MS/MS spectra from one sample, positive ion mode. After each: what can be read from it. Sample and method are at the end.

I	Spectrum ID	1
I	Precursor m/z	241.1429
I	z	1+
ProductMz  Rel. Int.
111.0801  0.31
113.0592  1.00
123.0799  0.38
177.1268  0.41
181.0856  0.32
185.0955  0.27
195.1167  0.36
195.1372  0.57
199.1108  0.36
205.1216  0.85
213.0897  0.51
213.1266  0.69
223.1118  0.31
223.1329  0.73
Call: Composition C13H21O4+; not identified further. Estimated probability 0.97. Observed at 5.6 min.
Peak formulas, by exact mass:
  223.1329 C13H19O3+ (loss of H2O)
  205.1216 C13H17O2+ (loss of 2 H2O)
  195.1372 C12H19O2+ (loss of CH2O2)
  181.0856 C10H13O3+ (loss of C3H8O)
  177.1268 C12H17O+ (loss of CH2O2 + H2O)
  123.0799 C8H11O+
  113.0592 C6H9O2+
  111.0801 C7H11O+

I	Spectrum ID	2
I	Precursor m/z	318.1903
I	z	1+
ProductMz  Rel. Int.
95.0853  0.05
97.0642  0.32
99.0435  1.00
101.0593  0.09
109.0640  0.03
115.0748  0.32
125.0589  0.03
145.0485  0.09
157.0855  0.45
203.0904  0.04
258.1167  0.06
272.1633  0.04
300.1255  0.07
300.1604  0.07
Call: Likely formula C15H24O6 ([M+NH4]+, ion C15H28NO6+). Estimated probability 0.92. Observed at 5.4 min.
Peak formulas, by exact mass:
  203.0904 C9H15O5+
  157.0855 C8H13O3+
  145.0485 C6H9O4+
  115.0748 C6H11O2+
  101.0593 C5H9O2+
  99.0435 C5H7O2+
  97.0642 C6H9O+
  95.0853 C7H11+

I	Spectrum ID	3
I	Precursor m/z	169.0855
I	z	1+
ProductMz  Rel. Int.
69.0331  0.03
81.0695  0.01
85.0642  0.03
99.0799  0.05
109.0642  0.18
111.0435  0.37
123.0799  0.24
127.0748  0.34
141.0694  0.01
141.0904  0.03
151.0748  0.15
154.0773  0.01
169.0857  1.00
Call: Likely formula C9H12O3 ([M+H]+, ion C9H13O3+). Estimated probability 0.93. Observed at 3.1 min.
Peak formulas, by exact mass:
  169.0857 C9H13O3+ (precursor)
  151.0748 C9H11O2+ (loss of H2O)
  141.0904 C8H13O2+ (loss of CO)
  127.0748 C7H11O2+ (loss of C2H2O)
  123.0799 C8H11O+ (loss of CH2O2)
  111.0435 C6H7O2+ (loss of C3H6O)
  109.0642 C7H9O+ (loss of C2H4O2)
  99.0799 C6H11O+ (loss of C3H2O2)
  85.0642 C5H9O+ (loss of C4H4O2)
  81.0695 C6H9+ (loss of C3H4O3)
  69.0331 C4H5O+
Chance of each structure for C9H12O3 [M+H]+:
  3-methyl-2-(3-oxobutyl)-2H-furan-5-one, CC(=O)CCC1OC(=O)C=C1C: 0.40
  3,5-dimethyl-5-(2-oxopropyl)furan-2-one, CC(=O)CC1(C)C=C(C)C(=O)O1: 0.10
  CC(=O)CCC1=C(C)COC1=O (in silico): 0.05
  not listed: 0.45

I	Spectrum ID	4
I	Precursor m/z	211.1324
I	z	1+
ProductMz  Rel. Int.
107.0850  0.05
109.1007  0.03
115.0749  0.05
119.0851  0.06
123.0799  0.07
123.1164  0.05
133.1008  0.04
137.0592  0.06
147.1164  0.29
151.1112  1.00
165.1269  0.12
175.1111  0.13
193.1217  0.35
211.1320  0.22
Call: Likely formula C12H18O3 ([M+H]+, ion C12H19O3+). Estimated probability 0.89. Observed at 6.3 min.
Peak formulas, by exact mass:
  211.1320 C12H19O3+ (precursor)
  193.1217 C12H17O2+ (loss of H2O)
  175.1111 C12H15O+ (loss of 2 H2O)
  165.1269 C11H17O+ (loss of CH2O2)
  151.1112 C10H15O+ (loss of C2H4O2)
  147.1164 C11H15+ (loss of CH2O2 + H2O)
  137.0592 C8H9O2+ (loss of C4H10O)
  123.1164 C9H15+ (loss of C3H4O3)
  123.0799 C8H11O+ (loss of C4H8O2)
  119.0851 C9H11+ (loss of C3H8O3)
  115.0749 C6H11O2+ (loss of C6H8O)
  107.0850 C8H11+
Chance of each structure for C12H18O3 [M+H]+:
  Jasmonic acid, CCC=CCC1C(=O)CCC1CC(=O)O: 0.18
  CCCc1oc(CCC(=O)O)c(C)c1C (in silico): 0.09
  not listed: 0.73

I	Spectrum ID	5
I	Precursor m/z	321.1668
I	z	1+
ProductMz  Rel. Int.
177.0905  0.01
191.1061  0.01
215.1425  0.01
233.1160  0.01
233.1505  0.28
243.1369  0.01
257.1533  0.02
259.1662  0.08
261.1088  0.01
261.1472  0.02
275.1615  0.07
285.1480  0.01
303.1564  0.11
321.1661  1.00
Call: Likely formula C16H26O5 ([M+Na]+, ion C16H26NaO5+). Estimated probability 0.94. Observed at 6.3 min.
Peak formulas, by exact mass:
  321.1661 C16H26NaO5+ (precursor)
  303.1564 C16H24NaO4+ (loss of H2O)
  275.1615 C15H24NaO3+ (loss of CH2O2)
  261.1472 C16H21O3+ (loss of H5NaO2)
  259.1662 C15H24NaO2+ (loss of CH2O3)
  243.1369 C16H19O2+ (loss of H7NaO3)
  233.1505 C13H22NaO2+ (loss of C3H4O3)
Chance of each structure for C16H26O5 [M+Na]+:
  CC1CCC2(C)C(C)C(O)OC3OC4(C)CCC1C32OO4: 0.13
  CC1CCC2C(C)C(O)OC3OC4(C)CCC1C32COO4: 0.07
  CC1CCC2C(C)C(O)OC3OC4(C)CCCC1C32OO4: 0.03
  not listed: 0.77

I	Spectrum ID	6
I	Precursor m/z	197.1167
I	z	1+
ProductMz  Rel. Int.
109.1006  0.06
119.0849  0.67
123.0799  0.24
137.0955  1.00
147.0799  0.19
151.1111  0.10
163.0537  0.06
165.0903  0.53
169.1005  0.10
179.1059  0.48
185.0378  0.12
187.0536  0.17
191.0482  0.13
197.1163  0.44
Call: Composition C11H17O3+; not identified further. Estimated probability 1.00. Observed at 5.8 min.
Peak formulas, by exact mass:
  197.1163 C11H17O3+ (precursor)
  179.1059 C11H15O2+ (loss of H2O)
  165.0903 C10H13O2+ (loss of CH4O)
  151.1111 C10H15O+ (loss of CH2O2)
  147.0799 C10H11O+ (loss of CH6O2)
  137.0955 C9H13O+ (loss of C2H4O2)
  123.0799 C8H11O+ (loss of C3H6O2)
  119.0849 C9H11+ (loss of C2H6O3)
  109.1006 C8H13+ (loss of C3H4O3)

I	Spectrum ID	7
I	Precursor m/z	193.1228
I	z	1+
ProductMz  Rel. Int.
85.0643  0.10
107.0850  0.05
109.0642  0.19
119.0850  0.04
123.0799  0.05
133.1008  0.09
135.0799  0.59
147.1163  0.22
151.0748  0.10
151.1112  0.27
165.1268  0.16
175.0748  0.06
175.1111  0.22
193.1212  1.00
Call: Composition C12H17O2+; not identified further. Estimated probability 1.00. Observed at 5.7 min.
Peak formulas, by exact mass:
  193.1212 C12H17O2+ (precursor)
  175.1111 C12H15O+ (loss of H2O)
  165.1268 C11H17O+ (loss of CO)
  151.1112 C10H15O+ (loss of C2H2O)
  151.0748 C9H11O2+ (loss of C3H6)
  147.1163 C11H15+ (loss of CH2O2)
  135.0799 C9H11O+ (loss of C3H6O)
  133.1008 C10H13+ (loss of C2H4O2)
  123.0799 C8H11O+ (loss of C4H6O)
  119.0850 C9H11+ (loss of C3H6O2)
  109.0642 C7H9O+ (loss of C5H8O)
  107.0850 C8H11+ (loss of C4H6O2)
  85.0643 C5H9O+

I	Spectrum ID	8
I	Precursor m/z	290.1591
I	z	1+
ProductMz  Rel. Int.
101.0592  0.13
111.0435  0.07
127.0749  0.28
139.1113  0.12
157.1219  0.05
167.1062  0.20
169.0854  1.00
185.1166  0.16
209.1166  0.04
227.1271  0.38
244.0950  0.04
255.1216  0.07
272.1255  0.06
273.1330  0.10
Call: Composition C13H24NO6+; not identified further. Estimated probability 0.99. Observed at 3.5 min.
Peak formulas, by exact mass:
  273.1330 C13H21O6+ (loss of NH3)
  255.1216 C13H19O5+ (loss of H2O + NH3)
  227.1271 C12H19O4+ (loss of CH5NO2)
  209.1166 C12H17O3+ (loss of CH7NO3)
  185.1166 C10H17O3+
  169.0854 C9H13O3+
  167.1062 C10H15O2+
  157.1219 C9H17O2+
  139.1113 C9H15O+
  127.0749 C7H11O2+
  111.0435 C6H7O2+
  101.0592 C5H9O2+

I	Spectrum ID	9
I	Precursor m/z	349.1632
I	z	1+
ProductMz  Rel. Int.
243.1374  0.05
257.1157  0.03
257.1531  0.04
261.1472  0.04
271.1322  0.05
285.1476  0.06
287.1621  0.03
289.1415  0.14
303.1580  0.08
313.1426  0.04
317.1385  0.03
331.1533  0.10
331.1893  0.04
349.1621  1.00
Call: Composition C19H25O6+; not identified further. Estimated probability 1.00. Observed at 6.0 min.
Peak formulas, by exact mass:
  349.1621 C19H25O6+ (precursor)
  331.1533 C19H23O5+ (loss of H2O)
  313.1426 C19H21O4+ (loss of 2 H2O)
  303.1580 C18H23O4+ (loss of CH2O2)
  289.1415 C17H21O4+ (loss of C2H4O2)
  287.1621 C18H23O3+ (loss of CH2O3)
  285.1476 C18H21O3+ (loss of CH2O2 + H2O)
  271.1322 C17H19O3+ (loss of C2H6O3)
  261.1472 C16H21O3+ (loss of C3H4O3)
  257.1531 C17H21O2+ (loss of C2H4O4)
  257.1157 C16H17O3+ (loss of C3H8O3)
  243.1374 C16H19O2+

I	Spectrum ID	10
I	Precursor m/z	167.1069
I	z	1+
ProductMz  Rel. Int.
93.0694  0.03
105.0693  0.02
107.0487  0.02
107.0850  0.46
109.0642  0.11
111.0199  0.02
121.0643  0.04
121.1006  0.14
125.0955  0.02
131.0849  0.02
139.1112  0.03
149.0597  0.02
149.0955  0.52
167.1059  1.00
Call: Composition C10H15O2+; not identified further. Estimated probability 1.00. Observed at 4.1 min.
Peak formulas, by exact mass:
  167.1059 C10H15O2+ (precursor)
  149.0955 C10H13O+ (loss of H2O)
  139.1112 C9H15O+ (loss of CO)
  131.0849 C10H11+ (loss of 2 H2O)
  125.0955 C8H13O+ (loss of C2H2O)
  121.1006 C9H13+ (loss of CH2O2)
  121.0643 C8H9O+ (loss of C2H6O)
  109.0642 C7H9O+ (loss of C3H6O)
  107.0850 C8H11+ (loss of C2H4O2)
  105.0693 C8H9+ (loss of C2H6O2)
  93.0694 C7H9+ (loss of C3H6O2)

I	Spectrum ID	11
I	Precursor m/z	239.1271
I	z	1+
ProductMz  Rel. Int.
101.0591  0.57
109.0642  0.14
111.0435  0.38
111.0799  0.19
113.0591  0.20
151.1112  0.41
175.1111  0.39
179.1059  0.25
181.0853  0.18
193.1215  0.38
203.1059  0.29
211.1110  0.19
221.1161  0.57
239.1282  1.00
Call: Composition C13H19O4+; not identified further. Estimated probability 1.00. Observed at 4.5 min.
Peak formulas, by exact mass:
  239.1282 C13H19O4+ (precursor)
  221.1161 C13H17O3+ (loss of H2O)
  203.1059 C13H15O2+ (loss of 2 H2O)
  193.1215 C12H17O2+ (loss of CH2O2)
  181.0853 C10H13O3+ (loss of C3H6O)
  179.1059 C11H15O2+ (loss of C2H4O2)
  175.1111 C12H15O+ (loss of CH2O2 + H2O)
  151.1112 C10H15O+ (loss of C3H4O3)
  113.0591 C6H9O2+
  111.0799 C7H11O+
  111.0435 C6H7O2+
  109.0642 C7H9O+
  101.0591 C5H9O2+

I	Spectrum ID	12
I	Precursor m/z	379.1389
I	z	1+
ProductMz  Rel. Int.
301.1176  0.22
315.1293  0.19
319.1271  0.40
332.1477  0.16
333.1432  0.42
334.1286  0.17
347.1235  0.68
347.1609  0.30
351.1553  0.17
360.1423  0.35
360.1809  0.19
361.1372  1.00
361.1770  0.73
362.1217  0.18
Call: No annotation. Observed at 3.5 min.

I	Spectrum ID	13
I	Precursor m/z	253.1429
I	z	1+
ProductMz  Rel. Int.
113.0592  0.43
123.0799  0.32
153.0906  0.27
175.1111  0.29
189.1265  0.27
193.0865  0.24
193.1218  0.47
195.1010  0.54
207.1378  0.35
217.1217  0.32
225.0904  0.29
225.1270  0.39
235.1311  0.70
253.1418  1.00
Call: Composition C14H21O4+; not identified further. Estimated probability 1.00. Observed at 5.4 min.
Peak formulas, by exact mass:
  253.1418 C14H21O4+ (precursor)
  235.1311 C14H19O3+ (loss of H2O)
  217.1217 C14H17O2+ (loss of 2 H2O)
  207.1378 C13H19O2+ (loss of CH2O2)
  195.1010 C11H15O3+ (loss of C3H6O)
  193.1218 C12H17O2+ (loss of C2H4O2)
  189.1265 C13H17O+ (loss of CH2O2 + H2O)
  175.1111 C12H15O+ (loss of C2H6O3)
  153.0906 C9H13O2+
  123.0799 C8H11O+
  113.0592 C6H9O2+

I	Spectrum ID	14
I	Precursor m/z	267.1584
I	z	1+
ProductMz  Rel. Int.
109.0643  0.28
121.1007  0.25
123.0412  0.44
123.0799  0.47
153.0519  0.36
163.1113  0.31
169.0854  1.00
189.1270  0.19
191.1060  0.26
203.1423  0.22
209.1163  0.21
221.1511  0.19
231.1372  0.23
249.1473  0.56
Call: Composition C15H23O4+; not identified further. Estimated probability 0.99. Observed at 6.2 min.
Peak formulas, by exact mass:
  249.1473 C15H21O3+ (loss of H2O)
  231.1372 C15H19O2+ (loss of 2 H2O)
  209.1163 C12H17O3+ (loss of C3H6O)
  203.1423 C14H19O+ (loss of CH2O2 + H2O)
  191.1060 C12H15O2+ (loss of C3H8O2)
  189.1270 C13H17O+ (loss of C2H6O3)
  169.0854 C9H13O3+ (loss of C6H10O)
  163.1113 C11H15O+
  123.0799 C8H11O+
  121.1007 C9H13+
  109.0643 C7H9O+

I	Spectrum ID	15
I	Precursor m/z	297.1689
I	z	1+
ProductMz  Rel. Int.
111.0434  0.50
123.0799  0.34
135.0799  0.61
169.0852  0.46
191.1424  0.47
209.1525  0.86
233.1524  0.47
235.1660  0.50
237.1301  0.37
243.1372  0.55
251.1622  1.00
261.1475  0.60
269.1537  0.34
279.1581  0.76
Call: Composition C16H25O5+; not identified further. Estimated probability 0.99. Observed at 6.1 min.
Peak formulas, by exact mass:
  279.1581 C16H23O4+ (loss of H2O)
  261.1475 C16H21O3+ (loss of 2 H2O)
  251.1622 C15H23O3+ (loss of CH2O2)
  243.1372 C16H19O2+ (loss of 3 H2O)
  233.1524 C15H21O2+ (loss of CH2O2 + H2O)
  209.1525 C13H21O2+ (loss of C3H4O3)
  191.1424 C13H19O+
  169.0852 C9H13O3+
  135.0799 C9H11O+
  123.0799 C8H11O+
  111.0434 C6H7O2+

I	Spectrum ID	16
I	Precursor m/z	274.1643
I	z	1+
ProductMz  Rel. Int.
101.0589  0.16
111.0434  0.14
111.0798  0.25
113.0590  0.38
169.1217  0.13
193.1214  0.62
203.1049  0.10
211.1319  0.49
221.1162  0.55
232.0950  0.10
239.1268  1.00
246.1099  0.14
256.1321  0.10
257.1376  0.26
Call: Composition C13H24NO5+; not identified further. Estimated probability 1.00. Observed at 4.4 min.
Peak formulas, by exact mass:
  257.1376 C13H21O5+ (loss of NH3)
  239.1268 C13H19O4+ (loss of H2O + NH3)
  221.1162 C13H17O3+ (loss of 2 H2O + NH3)
  211.1319 C12H19O3+ (loss of CH5NO2)
  203.1049 C13H15O2+ (loss of H9NO3)
  193.1214 C12H17O2+ (loss of CH7NO3)
  169.1217 C10H17O2+
  113.0590 C6H9O2+
  111.0798 C7H11O+
  111.0434 C6H7O2+
  101.0589 C5H9O2+

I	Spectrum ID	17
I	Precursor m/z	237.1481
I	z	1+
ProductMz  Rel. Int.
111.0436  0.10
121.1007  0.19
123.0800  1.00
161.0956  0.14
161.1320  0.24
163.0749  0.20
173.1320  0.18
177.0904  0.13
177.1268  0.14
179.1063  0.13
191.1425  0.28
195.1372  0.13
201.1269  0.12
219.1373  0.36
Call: Composition C14H21O3+; not identified further. Estimated probability 1.00. Observed at 5.9 min.
Peak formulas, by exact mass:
  219.1373 C14H19O2+ (loss of H2O)
  201.1269 C14H17O+ (loss of 2 H2O)
  195.1372 C12H19O2+ (loss of C2H2O)
  191.1425 C13H19O+ (loss of CH2O2)
  179.1063 C11H15O2+ (loss of C3H6O)
  177.1268 C12H17O+ (loss of C2H4O2)
  177.0904 C11H13O2+ (loss of C3H8O)
  173.1320 C13H17+ (loss of CH2O2 + H2O)
  163.0749 C10H11O2+ (loss of C4H10O)
  161.1320 C12H17+ (loss of C2H4O3)
  161.0956 C11H13O+ (loss of C3H8O2)
  123.0800 C8H11O+
  121.1007 C9H13+
  111.0436 C6H7O2+

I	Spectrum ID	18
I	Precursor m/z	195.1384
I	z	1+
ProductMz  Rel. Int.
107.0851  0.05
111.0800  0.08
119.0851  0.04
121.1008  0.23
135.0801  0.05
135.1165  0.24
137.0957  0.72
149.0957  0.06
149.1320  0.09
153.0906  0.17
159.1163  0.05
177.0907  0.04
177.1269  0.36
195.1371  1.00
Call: Composition C12H19O2+; not identified further. Estimated probability 0.92. Observed at 5.9 min.
Peak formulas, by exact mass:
  195.1371 C12H19O2+ (precursor)
  177.1269 C12H17O+ (loss of H2O)
  159.1163 C12H15+ (loss of 2 H2O)
  153.0906 C9H13O2+ (loss of C3H6)
  149.1320 C11H17+ (loss of CH2O2)
  149.0957 C10H13O+ (loss of C2H6O)
  137.0957 C9H13O+ (loss of C3H6O)
  135.1165 C10H15+ (loss of C2H4O2)
  135.0801 C9H11O+ (loss of C3H8O)
  121.1008 C9H13+ (loss of C3H6O2)
  119.0851 C9H11+ (loss of C3H8O2)
  111.0800 C7H11O+ (loss of C5H8O)
  107.0851 C8H11+ (loss of C4H8O2)

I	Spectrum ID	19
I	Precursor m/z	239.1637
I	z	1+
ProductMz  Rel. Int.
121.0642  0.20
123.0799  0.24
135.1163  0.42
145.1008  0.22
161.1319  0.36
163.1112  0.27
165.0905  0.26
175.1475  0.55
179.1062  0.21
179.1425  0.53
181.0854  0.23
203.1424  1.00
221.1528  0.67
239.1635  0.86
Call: Level 3: related to the [M+H-H2O]+ ion of 5-hydroxyculmorin, CC1(C)C(O)CCC2(C)C3C(O)CC2(C)C(O)C31, with +O -CH2 (+1.9793 Da). That gives C14H23O3+. Treat the relationship as a lead only. Observed at 6.3 min.
Peak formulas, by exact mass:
  239.1635 C14H23O3+ (precursor)
  221.1528 C14H21O2+ (loss of H2O)
  203.1424 C14H19O+ (loss of 2 H2O)
  179.1425 C12H19O+ (loss of C2H4O2)
  175.1475 C13H19+ (loss of CH2O2 + H2O)
  165.0905 C10H13O2+ (loss of C4H10O)
  163.1112 C11H15O+ (loss of C3H8O2)
  161.1319 C12H17+ (loss of C2H6O3)
  145.1008 C11H13+ (loss of C3H10O3)
  135.1163 C10H15+
  123.0799 C8H11O+
  121.0642 C8H9O+

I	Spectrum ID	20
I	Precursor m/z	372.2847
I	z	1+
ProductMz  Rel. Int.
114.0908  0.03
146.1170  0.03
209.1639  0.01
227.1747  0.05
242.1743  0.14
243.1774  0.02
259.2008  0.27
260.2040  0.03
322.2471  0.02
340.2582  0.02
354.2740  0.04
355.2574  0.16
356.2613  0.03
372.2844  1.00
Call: Likely formula C19H37N3O4 ([M+H]+, ion C19H38N3O4+). Estimated probability 0.99. Observed at 3.7 min.
Peak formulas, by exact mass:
  372.2844 C19H38N3O4+ (precursor)
  355.2574 C19H35N2O4+ (loss of NH3)
  354.2740 C19H36N3O3+ (loss of H2O)
  340.2582 C18H34N3O3+ (loss of CH4O)
  322.2471 C18H32N3O2+ (loss of CH6O2)
  259.2008 C13H27N2O3+
  242.1743 C13H24NO3+
  227.1747 C12H23N2O2+
  209.1639 C12H21N2O+
  146.1170 C7H16NO2+
  114.0908 C6H12NO+
Chance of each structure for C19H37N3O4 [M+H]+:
  COC(=O)CCCCCNC(=O)CCCCCNC(=O)CCCCCN (in silico): 0.21
  not listed: 0.79

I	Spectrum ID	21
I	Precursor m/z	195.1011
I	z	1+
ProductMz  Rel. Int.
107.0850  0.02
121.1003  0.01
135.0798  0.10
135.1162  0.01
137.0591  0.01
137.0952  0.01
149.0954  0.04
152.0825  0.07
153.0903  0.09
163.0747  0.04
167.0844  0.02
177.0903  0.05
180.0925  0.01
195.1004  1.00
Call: Composition C11H15O3+; not identified further. Estimated probability 1.00. Observed at 4.3 min.
Peak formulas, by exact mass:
  195.1004 C11H15O3+ (precursor)
  177.0903 C11H13O2+ (loss of H2O)
  163.0747 C10H11O2+ (loss of CH4O)
  153.0903 C9H13O2+ (loss of C2H2O)
  152.0825 C9H12O2+•
  149.0954 C10H13O+ (loss of CH2O2)
  137.0952 C9H13O+ (loss of C2H2O2)
  137.0591 C8H9O2+ (loss of C3H6O)
  135.0798 C9H11O+ (loss of C2H4O2)
  121.1003 C9H13+ (loss of C2H2O3)
  107.0850 C8H11+ (loss of C3H4O3)

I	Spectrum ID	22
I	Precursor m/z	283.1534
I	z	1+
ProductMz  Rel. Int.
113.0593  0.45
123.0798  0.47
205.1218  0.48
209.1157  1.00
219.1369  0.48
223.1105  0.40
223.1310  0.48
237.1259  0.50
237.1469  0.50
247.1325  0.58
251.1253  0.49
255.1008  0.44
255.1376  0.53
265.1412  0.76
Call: Composition C15H23O5+; not identified further. Estimated probability 1.00. Observed at 6.1 min.
Peak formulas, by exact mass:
  247.1325 C15H19O3+ (loss of 2 H2O)
  237.1469 C14H21O3+ (loss of CH2O2)
  223.1310 C13H19O3+ (loss of C2H4O2)
  219.1369 C14H19O2+ (loss of CH2O2 + H2O)
  209.1157 C12H17O3+ (loss of C3H6O2)
  205.1218 C13H17O2+ (loss of C2H6O3)
  123.0798 C8H11O+
  113.0593 C6H9O2+

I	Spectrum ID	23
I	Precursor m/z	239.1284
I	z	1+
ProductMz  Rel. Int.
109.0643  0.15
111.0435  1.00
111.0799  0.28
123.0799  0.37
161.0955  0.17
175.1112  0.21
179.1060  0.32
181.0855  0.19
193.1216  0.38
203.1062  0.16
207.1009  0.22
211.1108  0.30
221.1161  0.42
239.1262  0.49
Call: Composition C13H19O4+; not identified further. Estimated probability 1.00. Observed at 5.3 min.
Peak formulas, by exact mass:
  239.1262 C13H19O4+ (precursor)
  221.1161 C13H17O3+ (loss of H2O)
  207.1009 C12H15O3+ (loss of CH4O)
  203.1062 C13H15O2+ (loss of 2 H2O)
  193.1216 C12H17O2+ (loss of CH2O2)
  181.0855 C10H13O3+ (loss of C3H6O)
  179.1060 C11H15O2+ (loss of C2H4O2)
  175.1112 C12H15O+ (loss of CH2O2 + H2O)
  161.0955 C11H13O+ (loss of C2H6O3)
  123.0799 C8H11O+
  111.0799 C7H11O+
  111.0435 C6H7O2+
  109.0643 C7H9O+

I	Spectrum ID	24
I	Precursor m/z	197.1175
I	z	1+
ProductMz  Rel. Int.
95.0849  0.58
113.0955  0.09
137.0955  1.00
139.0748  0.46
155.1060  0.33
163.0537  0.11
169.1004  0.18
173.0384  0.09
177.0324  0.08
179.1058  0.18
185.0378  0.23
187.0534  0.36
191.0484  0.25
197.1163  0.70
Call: Composition C11H17O3+; not identified further. Estimated probability 1.00. Observed at 4.8 min.
Peak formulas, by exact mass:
  197.1163 C11H17O3+ (precursor)
  179.1058 C11H15O2+ (loss of H2O)
  155.1060 C9H15O2+ (loss of C2H2O)
  139.0748 C8H11O2+ (loss of C3H6O)
  137.0955 C9H13O+ (loss of C2H4O2)
  113.0955 C7H13O+ (loss of C4H4O2)
  95.0849 C7H11+

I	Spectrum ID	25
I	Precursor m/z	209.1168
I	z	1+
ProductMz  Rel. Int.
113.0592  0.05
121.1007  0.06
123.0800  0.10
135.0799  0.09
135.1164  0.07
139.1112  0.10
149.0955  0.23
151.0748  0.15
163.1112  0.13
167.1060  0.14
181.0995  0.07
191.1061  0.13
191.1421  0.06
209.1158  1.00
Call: Composition C12H17O3+; not identified further. Estimated probability 0.99. Observed at 5.4 min.
Peak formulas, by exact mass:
  209.1158 C12H17O3+ (precursor)
  191.1061 C12H15O2+ (loss of H2O)
  167.1060 C10H15O2+ (loss of C2H2O)
  163.1112 C11H15O+ (loss of CH2O2)
  151.0748 C9H11O2+ (loss of C3H6O)
  149.0955 C10H13O+ (loss of C2H4O2)
  139.1112 C9H15O+ (loss of C3H2O2)
  135.1164 C10H15+ (loss of C2H2O3)
  135.0799 C9H11O+ (loss of C3H6O2)
  123.0800 C8H11O+ (loss of C4H6O2)
  121.1007 C9H13+ (loss of C3H4O3)
  113.0592 C6H9O2+ (loss of C6H8O)

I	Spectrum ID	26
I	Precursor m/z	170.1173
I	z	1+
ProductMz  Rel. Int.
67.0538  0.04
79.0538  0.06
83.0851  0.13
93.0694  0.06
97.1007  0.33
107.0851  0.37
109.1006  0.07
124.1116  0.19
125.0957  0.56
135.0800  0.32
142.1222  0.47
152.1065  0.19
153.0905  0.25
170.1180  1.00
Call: Composition C9H16NO2+; not identified further. Estimated probability 1.00. Observed at 5.0 min.
Peak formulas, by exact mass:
  170.1180 C9H16NO2+ (precursor)
  153.0905 C9H13O2+ (loss of NH3)
  152.1065 C9H14NO+ (loss of H2O)
  142.1222 C8H16NO+ (loss of CO)
  135.0800 C9H11O+ (loss of H2O + NH3)
  125.0957 C8H13O+ (loss of CH3NO)
  124.1116 C8H14N+ (loss of CH2O2)
  109.1006 C8H13+ (loss of CH3NO2)
  107.0851 C8H11+ (loss of CH5NO2)
  97.1007 C7H13+ (loss of C2H3NO2)
  93.0694 C7H9+ (loss of C2H7NO2)
  83.0851 C6H11+ (loss of C3H5NO2)
  79.0538 C6H7+ (loss of C3H9NO2)
  67.0538 C5H7+

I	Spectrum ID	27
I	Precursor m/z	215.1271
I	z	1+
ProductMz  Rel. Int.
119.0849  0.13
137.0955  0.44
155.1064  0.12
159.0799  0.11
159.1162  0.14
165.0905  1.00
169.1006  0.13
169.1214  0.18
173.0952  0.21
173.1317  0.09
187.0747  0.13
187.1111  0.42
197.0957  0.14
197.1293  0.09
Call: Likely formula C11H18O4 ([M+H]+, ion C11H19O4+). Estimated probability 0.94. Observed at 5.8 min.
Peak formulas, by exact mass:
  169.1214 C10H17O2+ (loss of CH2O2)
  165.0905 C10H13O2+ (loss of CH6O2)
  155.1064 C9H15O2+ (loss of C2H4O2)
  137.0955 C9H13O+ (loss of C2H6O3)
  119.0849 C9H11+ (loss of C2H8O4)

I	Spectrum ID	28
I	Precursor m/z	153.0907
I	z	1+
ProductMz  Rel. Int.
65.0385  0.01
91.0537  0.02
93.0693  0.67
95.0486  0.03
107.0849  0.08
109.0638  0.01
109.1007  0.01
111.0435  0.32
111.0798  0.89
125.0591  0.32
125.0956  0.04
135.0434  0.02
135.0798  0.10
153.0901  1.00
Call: Composition C9H13O2+; not identified further. Estimated probability 1.00. Observed at 3.8 min.
Peak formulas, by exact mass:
  153.0901 C9H13O2+ (precursor)
  135.0798 C9H11O+ (loss of H2O)
  125.0956 C8H13O+ (loss of CO)
  125.0591 C7H9O2+ (loss of C2H4)
  111.0798 C7H11O+ (loss of C2H2O)
  111.0435 C6H7O2+ (loss of C3H6)
  107.0849 C8H11+ (loss of CH2O2)
  93.0693 C7H9+ (loss of C2H4O2)

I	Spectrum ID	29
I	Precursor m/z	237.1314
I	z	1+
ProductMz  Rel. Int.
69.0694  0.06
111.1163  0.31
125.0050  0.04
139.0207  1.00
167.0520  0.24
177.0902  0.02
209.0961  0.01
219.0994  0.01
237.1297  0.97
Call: Composition C14H21OS+; not identified further. Estimated probability 1.00. Observed at 3.6 min.
Peak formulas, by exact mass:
  237.1297 C14H21OS+ (precursor)
  167.0520 C9H11OS+ (loss of C5H10)
  139.0207 C7H7OS+ (loss of C7H14)
  125.0050 C6H5OS+
  111.1163 C8H15+
  69.0694 C5H9+

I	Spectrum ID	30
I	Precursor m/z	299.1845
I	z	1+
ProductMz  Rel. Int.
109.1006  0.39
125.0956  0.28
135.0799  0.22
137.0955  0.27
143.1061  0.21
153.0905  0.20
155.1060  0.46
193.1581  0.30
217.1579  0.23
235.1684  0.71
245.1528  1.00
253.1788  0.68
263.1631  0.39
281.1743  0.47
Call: Composition C16H27O5+; not identified further. Estimated probability 0.99. Observed at 6.3 min.
Peak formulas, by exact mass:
  281.1743 C16H25O4+ (loss of H2O)
  263.1631 C16H23O3+ (loss of 2 H2O)
  253.1788 C15H25O3+ (loss of CH2O2)
  245.1528 C16H21O2+ (loss of 3 H2O)
  235.1684 C15H23O2+ (loss of CH2O2 + H2O)
  217.1579 C15H21O+ (loss of CH6O4)
  193.1581 C13H21O+
  155.1060 C9H15O2+
  153.0905 C9H13O2+
  143.1061 C8H15O2+
  137.0955 C9H13O+
  135.0799 C9H11O+
  125.0956 C8H13O+
  109.1006 C8H13+

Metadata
Source given for the study: environmental samples
MS platform: Q Exactive
Run details: setting: GOSHIP cruise, Pacific, deep water (>500 m); material: deep seawater dissolved organic matter
Title: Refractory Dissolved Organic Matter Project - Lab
